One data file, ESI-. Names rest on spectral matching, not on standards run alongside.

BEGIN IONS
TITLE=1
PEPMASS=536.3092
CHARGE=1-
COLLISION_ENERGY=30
536.3089 100 C26H42N5O7- (precursor)
492.3184 3 C25H42N5O5- (loss of CO2)
416.2197 2 C22H30N3O5- (loss of C4H12N2O2)
339.2010 2
326.2102 4
296.7432 1
226.9525 2
226.1210 3
214.1274 2
213.1501 1
213.1245 37 C10H17N2O3-
209.1290 3 C11H17N2O2-
209.0934 4 C10H13N2O3-
199.2033 1
169.1348 2 C9H17N2O-
127.9220 1
127.0512 12 C5H7N2O2-
116.0716 1
114.0557 4 C5H8NO2-
103.1317 1
87.9916 1
65.9860 1
END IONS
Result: C26H42N5O7-; most likely C26H43N5O7 as [M-H]-. No structure assigned. Estimated probability 0.98. It comes off at 4.0 min.

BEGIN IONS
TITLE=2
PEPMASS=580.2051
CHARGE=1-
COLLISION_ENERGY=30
563.1975 7
318.1287 52 C24H16N-
317.1252 68 C15H17N4O4-
300.1216 8
299.1150 14 C15H15N4O3-
275.1237 2
274.1198 4
256.1089 5 C14H14N3O2-
245.0649 34 C8H11N3O6-•
244.0612 62 C13H10NO4-
243.0770 4
201.0721 4
200.0719 9 C12H10NO2-
199.0882 4 C12H11N2O-
170.0574 6 C6H8N3O3-
164.0917 2
163.0883 5 C9H11N2O-
155.0471 3
154.0345 7
154.0163 3
153.0305 35 C6H5N2O3-
147.0462 4
128.0352 5 C5H6NO3-
111.0202 3
110.0193 10
109.0416 3
109.0169 100 C5H3NO2-•
99.0202 4
98.0248 5 C4H4NO2-
96.0090 18 C4H2NO2-
END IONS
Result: C28H30N5O9-; most likely C28H31N5O9 as [M-H]-. No structure assigned. Estimated probability 0.95. It comes off at 3.9 min.

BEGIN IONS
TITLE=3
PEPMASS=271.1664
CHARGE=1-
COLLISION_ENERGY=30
271.1664 90 C13H23N2O4- (precursor)
229.1561 10 C11H21N2O3- (loss of C2H2O)
227.1760 22 C12H23N2O2- (loss of CO2)
227.1473 3
185.1659 88 C10H21N2O- (loss of C3H2O3)
185.1442 3
182.0822 3
168.1402 3
154.0871 20 C8H12NO2- (loss of C5H11NO2)
145.0985 11 C6H13N2O2- (loss of C7H10O2)
140.0714 3
130.0873 22 C6H12NO2- (loss of C7H11NO2)
116.0717 100 C5H10NO2- (loss of C8H13NO2)
88.0402 4 C3H6NO2- (loss of C10H17NO2)
59.0137 3
58.0296 4
END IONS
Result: Ion formula C13H23N2O4-; adduct and structure open. Estimated probability 1.00. It comes off at 3.9 min.

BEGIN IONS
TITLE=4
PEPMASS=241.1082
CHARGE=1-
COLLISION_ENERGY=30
223.0502 4
197.1332 5
197.1188 13 C11H17O3- (loss of CO2)
197.0724 5
181.0867 28 C10H13O3- (loss of C2H4O2)
179.1075 6 C11H15O2- (loss of CH2O3)
169.1344 5
155.0828 4
137.0973 7 C9H13O- (loss of C3H4O4)
114.0563 9
99.0450 2
67.0554 3
59.0138 100 C2H3O2- (loss of C10H14O3)
57.0345 4 C3H5O- (loss of C9H12O4)
END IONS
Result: Ion formula C12H17O5-; adduct and structure open. Estimated probability 1.00. It comes off at 3.9 min.

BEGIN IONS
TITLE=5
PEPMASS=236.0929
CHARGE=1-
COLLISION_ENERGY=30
236.0928 43 C12H14NO4- (precursor)
164.0718 7 C9H10NO2- (*NC(Cc1ccccc1)C(=O)O)
147.0451 13 C9H7O2- (*C(Cc1ccccc1)C(=O)O)
145.9307 3
101.9410 4
91.0553 9 C7H7- (*Cc1ccccc1)
88.0403 100 C3H6NO2- (loss of C9H8O2)
73.0294 3 C3H5O2- (loss of C9H9NO2)
END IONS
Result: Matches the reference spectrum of N-lactoyl-phenylalanine. Formula C12H15NO4, ion [M-H]-, structure C(c1ccccc1)C(NC(=O)C(C)O)C(=O)O. Class: Carboxylic acids and derivatives. It comes off at 3.8 min.

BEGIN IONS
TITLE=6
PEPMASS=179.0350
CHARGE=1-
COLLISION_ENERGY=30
179.0349 11 C9H7O4- (precursor)
143.8649 2
135.0451 100 C8H7O2- (loss of CO2)
119.0353 3
113.0245 6 C5H5O3- (loss of C4H2O)
101.0244 7
91.0553 35 C7H7- (loss of C2O4)
89.0244 42
71.0138 30 C3H3O2- (loss of C6H4O2)
59.0138 65 C2H3O2- (loss of C7H4O2)
END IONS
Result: C9H7O4-; most likely C9H8O4 as [M-H]-. No structure assigned. Estimated probability 0.98. It comes off at 3.8 min.

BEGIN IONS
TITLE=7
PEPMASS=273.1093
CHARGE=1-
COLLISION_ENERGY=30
273.1092 100 C11H17N2O6- (precursor)
229.1196 32 C10H17N2O4- (loss of CO2)
226.9464 8
211.1463 14
193.0999 8
184.0972 11 C9H14NO3- (loss of C2H3NO3)
183.1505 17
156.0661 13 C7H10NO3- (loss of C4H7NO3)
155.0838 21
154.0738 8
146.0460 55 C5H8NO4- (loss of C6H9NO2)
144.0665 6 C6H10NO3- (loss of C5H7NO3)
143.0827 11 C6H11N2O2- (loss of C5H6O4)
140.0705 7
130.0879 7 C6H12NO2- (loss of C5H5NO4)
128.0353 92 C5H6NO3- (loss of C6H11NO3)
116.0717 8 C5H10NO2- (loss of C6H7NO4)
102.0563 26 C4H8NO2- (loss of C7H9NO4)
84.0456 8 C4H6NO- (loss of C7H11NO5)
82.0663 55 C5H8N- (loss of C6H9NO6)
59.0138 9 C2H3O2-
END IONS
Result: C11H17N2O6-; most likely C11H18N2O6 as [M-H]-. No structure assigned. Class: Carboxylic acids and derivatives. Estimated probability 0.99. It comes off at 3.9 min.
Ranked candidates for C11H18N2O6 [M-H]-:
CC(C)C(NC=O)C(=O)NC(CCC(=O)O)C(=O)O (in silico): 0.06
CC(C)CC(=NO)C(=O)NC(CCC(=O)O)C(=O)O (in silico): 0.04
other: 0.90

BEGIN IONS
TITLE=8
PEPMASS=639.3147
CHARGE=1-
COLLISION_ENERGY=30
639.3165 31 C32H43N6O8- (precursor)
467.2679 3
381.2141 13 C18H29N4O5-
372.1788 4
371.1723 100 C19H23N4O4-
371.1105 3
353.1617 8 C19H21N4O3-
337.2246 10 C17H29N4O3-
257.0932 28 C14H13N2O3-
243.1143 8 C14H15N2O2-
213.1256 3
174.0566 6 C10H8NO2-
128.0354 3
127.0511 22 C5H7N2O2-
126.0563 2
114.0560 33 C5H8NO2-
113.0720 5 C5H9N2O-
END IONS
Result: C32H43N6O8-; most likely C32H44N6O8 as [M-H]-. No structure assigned. Class: Polypeptides. Estimated probability 0.98. It comes off at 3.9 min.
Ranked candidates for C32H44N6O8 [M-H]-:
CC(NC(=O)C1CCCN1C(=O)C(Cc1ccccc1)NC(=O)C1CCC(=O)N1)C(=O)NC(C(=O)N1CCCC1C(=O)O)C(C)C (in silico): 0.19
other: 0.81

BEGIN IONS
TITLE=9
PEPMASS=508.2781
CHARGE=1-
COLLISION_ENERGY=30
508.2776 100 C24H38N5O7- (precursor)
490.2665 1 C24H36N5O6- (loss of H2O)
464.2873 2 C23H38N5O5- (loss of CO2)
446.2784 2 C23H36N5O4- (loss of CH2O3)
397.2507 1
391.3278 1
377.1855 2
298.1418 1
297.1579 1
284.1613 4 C13H22N3O4-
254.1521 2
240.1721 3 C12H22N3O2-
240.1360 5 C11H18N3O3-
236.1418 1
227.1669 1
227.1401 17 C11H19N2O3-
223.1090 10 C11H15N2O3-
222.1249 1 C11H16N3O2-
184.0745 1
156.0659 1 C7H10NO3-
153.0674 2 C7H9N2O2-
140.0714 1 C7H10NO2-
130.0872 2 C6H12NO2-
127.0513 8 C5H7N2O2-
126.0177 1
114.0558 1 C5H8NO2-
END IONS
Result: Ion formula C24H38N5O7-; adduct and structure open. Class: Polypeptides. Estimated probability 1.00. It comes off at 3.9 min.

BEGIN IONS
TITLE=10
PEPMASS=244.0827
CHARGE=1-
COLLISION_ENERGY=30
244.0844 9 C10H14NO6- (precursor)
200.0927 60 C9H14NO4- (loss of CO2)
160.8421 15
156.1030 33 C8H14NO2- (loss of C2O4)
128.0717 100 C6H10NO2- (loss of C4H4O4)
127.8698 9
115.0037 10 C4H3O4- (loss of C6H11NO2)
83.0567 6
71.0136 8 C3H3O2- (loss of C7H11NO4)
59.0140 9 C2H3O2- (loss of C8H11NO4)
51.0630 5
END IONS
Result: C10H14NO6-; most likely C10H15NO6 as [M-H]-. No structure assigned. Class: Carboxylic acids and derivatives. Estimated probability 0.99. It comes off at 3.9 min.
Ranked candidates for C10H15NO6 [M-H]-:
O=C(O)CC(C(=O)O)N1CCCCC1C(=O)O (in silico): 0.17
other: 0.83

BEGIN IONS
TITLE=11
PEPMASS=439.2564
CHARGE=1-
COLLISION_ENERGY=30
439.2565 100 C21H35N4O6- (precursor)
395.2673 17 C20H35N4O4- (loss of CO2)
349.1772 4 C18H25N2O5- (loss of C3H10N2O)
339.1973 3
322.1799 4
319.1657 23 C17H23N2O4- (loss of C4H12N2O2)
278.1900 7
277.1572 5
262.1405 3
229.1566 10 C11H21N2O3-
227.1397 3 C11H19N2O3-
226.1195 8 C10H16N3O3-
209.0932 3
194.1196 3
164.0715 3 C9H10NO2-
140.0715 8 C7H10NO2-
127.0513 77 C5H7N2O2-
116.0718 47 C5H10NO2-
115.9706 3
114.0931 3
114.0556 5 C5H8NO2-
108.0989 3
END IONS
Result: C21H35N4O6-; most likely C21H36N4O6 as [M-H]-. No structure assigned. Class: Polypeptides. Estimated probability 0.99. It comes off at 3.9 min.

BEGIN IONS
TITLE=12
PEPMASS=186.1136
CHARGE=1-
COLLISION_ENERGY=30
186.1135 51 C9H16NO3- (precursor)
142.1236 5 C8H16NO- (loss of CO2)
142.0871 6 C7H12NO2- (loss of C2H4O)
130.0873 100 C6H12NO2- (loss of C3H4O)
125.0971 2
END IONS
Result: C9H16NO3-; most likely C9H17NO3 as [M-H]-. No structure assigned. Class: Carboxylic acids and derivatives. Estimated probability 0.99. It comes off at 3.9 min.

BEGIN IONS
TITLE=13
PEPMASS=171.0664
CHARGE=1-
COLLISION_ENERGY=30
171.0666 25 C8H11O4- (precursor)
127.0764 100 C7H11O2- (loss of CO2)
END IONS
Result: C8H11O4-; most likely C8H12O4 as [M-H]-. No structure assigned. Estimated probability 0.99. It comes off at 3.9 min.

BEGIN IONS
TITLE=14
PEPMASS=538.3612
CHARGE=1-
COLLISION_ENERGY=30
538.3620 100 C27H48N5O6- (precursor)
520.2664 3
508.2773 13
502.2309 2
494.3719 2 C26H48N5O4- (loss of CO2)
392.6973 1
341.2537 2
326.2094 3
282.2191 2
240.1363 2
228.1711 2 C11H22N3O2-
227.1413 4
226.9587 1
213.1245 54 C10H17N2O3-
211.1447 1
209.1296 4 C11H17N2O2-
194.1179 2
169.1351 4 C9H17N2O-
142.0520 1
130.0876 2 C6H12NO2-
129.1036 10 C6H13N2O-
116.0717 4 C5H10NO2-
114.0563 2
END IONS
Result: C27H48N5O6-; most likely C27H49N5O6 as [M-H]-. No structure assigned. Class: Polypeptides. Estimated probability 0.99. It comes off at 3.9 min.

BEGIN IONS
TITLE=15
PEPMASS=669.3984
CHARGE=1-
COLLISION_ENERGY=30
669.3983 100 C35H53N6O7- (precursor)
625.4131 3
539.3094 1
538.3035 10 C29H40N5O5- (loss of C6H13NO2)
520.2929 1
494.3145 4 C28H40N5O3- (loss of C7H13NO4)
471.2610 8 C25H35N4O5- (loss of C10H18N2O2)
408.2633 3
390.2497 3 C19H36NO7-
374.2070 4
365.2580 2
330.2208 2
311.2094 5 C15H27N4O3-
296.1767 3 C18H22N3O-
294.1824 13 C15H24N3O3-
277.1555 1
276.1721 2 C15H22N3O2-
268.2045 1
260.1296 4 C15H18NO3-
234.0884 2
226.0874 2 C14H12NO2-
216.1392 5 C14H18NO-
210.1251 3 C10H16N3O2-
199.1239 17 C13H15N2-
197.1299 4 C10H17N2O2-
195.1146 2
139.0518 1
130.0874 48 C6H12NO2-
116.0508 2
113.0719 3 C5H9N2O-
END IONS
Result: Ion formula C35H53N6O7-; adduct and structure open. Class: Polypeptides. Estimated probability 0.98. It comes off at 3.9 min.

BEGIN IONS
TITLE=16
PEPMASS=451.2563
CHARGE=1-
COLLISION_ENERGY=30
451.2556 78 C22H35N4O6- (precursor)
407.2667 6 C21H35N4O4- (loss of CO2)
320.1624 5 C16H22N3O4- (loss of C6H13NO2)
295.7691 2
227.1401 100 C11H19N2O3-
227.1114 4
223.1085 17 C11H15N2O3-
183.8654 2
183.1506 7 C10H19N2O-
180.1033 3
140.0715 6 C7H10NO2-
130.0869 8 C6H12NO2-
127.0510 14 C5H7N2O2-
114.0562 6 C5H8NO2-
67.9165 2
END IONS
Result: C22H35N4O6-; most likely C22H36N4O6 as [M-H]-. No structure assigned. Class: Polypeptides. Estimated probability 1.00. It comes off at 4.0 min.

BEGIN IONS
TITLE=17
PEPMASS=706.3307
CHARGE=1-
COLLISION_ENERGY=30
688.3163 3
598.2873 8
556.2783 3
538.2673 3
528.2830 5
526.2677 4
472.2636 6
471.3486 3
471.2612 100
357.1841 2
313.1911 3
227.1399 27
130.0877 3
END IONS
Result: Ion C36H46FN7O5P-; neutral C36H47FN7O5P, RDBE 17; structure open. It comes off at 3.9 min.

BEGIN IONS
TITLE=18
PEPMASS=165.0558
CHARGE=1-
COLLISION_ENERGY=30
165.0557 54 C9H9O3- (precursor)
147.0451 100 C9H7O2- (loss of H2O)
121.0295 3
119.0502 18 C8H7O- (loss of CH2O2)
103.0553 9 C8H7- (loss of CH2O3)
72.9931 16 C2HO3- (loss of C7H8)
END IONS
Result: Ion formula C9H9O3-; adduct and structure open. Estimated probability 1.00. It comes off at 3.8 min.

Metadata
Species: Lacticaseibacillus casei
Mass spectrometer: Thermo Orbitrap Exploris 120
Method: negative ion mode, reversed phase
Time: 2 hours
Material: bacterial cells
Genotype: wild type
Medium: MRS
Dose: 1.5 mM
Treatment: hydrogen peroxide oxidative stress
Title: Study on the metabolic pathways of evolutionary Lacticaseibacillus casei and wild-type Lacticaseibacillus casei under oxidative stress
